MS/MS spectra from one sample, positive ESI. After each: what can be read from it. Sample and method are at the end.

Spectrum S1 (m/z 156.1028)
strong (>30%): 156.103 [C8H14NO2+ (precursor)] 138.092 [C8H12NO+ (H2O lost)]
medium (5-30%): 110.097 [C7H12N+ (CH2O2 lost)] 70.067 [C4H8N+ (C4H6O2 lost)] 87.045 [C4H7O2+ (C4H7N lost)] 95.062 139.095 120.082 [C8H10N+ (2 H2O lost)] 118.920
weak (<5%): 109.077
Call: Likely formula C8H13NO2 ([M+H]+, ion C8H14NO2+). (p = 0.99). Elutes at 0.3 min.
Structure candidates for C8H13NO2 [M+H]+, most likely first: Laburninic acid, O=C(O)C1CCN2CCCC12, p=32% | not listed, p=68%

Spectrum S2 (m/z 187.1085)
strong (>30%): 98.061 [C5H8NO+ (C3H7NO2 lost)] 141.103 [C7H13N2O+ (CH2O2 lost)] 126.093 [C7H12NO+ (CH3NO2 lost)] 108.081 [C7H10N+ (CH5NO3 lost)] 187.109 [C8H15N2O3+ (precursor)] 185.128
medium (5-30%): 167.119 82.067 [C5H8N+] 156.975 140.108
Call: Ion formula C8H15N2O3+; adduct and structure open. (p = 0.98). Elutes at 0.3 min.

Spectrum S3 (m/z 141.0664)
strong (>30%): 95.063 [C5H7N2+ (CH2O2 lost)] 96.070 141.066 [C6H9N2O2+ (precursor)] 98.985
medium (5-30%): 124.113 94.029 [C5H4NO+ (CH5NO lost)] 95.086 123.056 [C6H7N2O+ (H2O lost)] 91.058 84.962
Call: Likely formula C6H8N2O2 ([M+H]+, ion C6H9N2O2+). (p = 0.96). Elutes at 0.3 min.

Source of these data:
Organism or sample type: Ceratotherium simum simum
MS platform: maXis
Preparation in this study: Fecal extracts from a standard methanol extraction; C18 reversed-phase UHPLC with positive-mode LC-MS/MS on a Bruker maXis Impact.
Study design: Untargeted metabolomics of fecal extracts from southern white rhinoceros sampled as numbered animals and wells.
Run details: extract: methanol; method: C18 RP-UHPLC, positive mode, Bruker maXis Impact; material: feces
Title: SD Zoo - TheWilds - Maxis
Tags: Rhino, fecal
MassIVE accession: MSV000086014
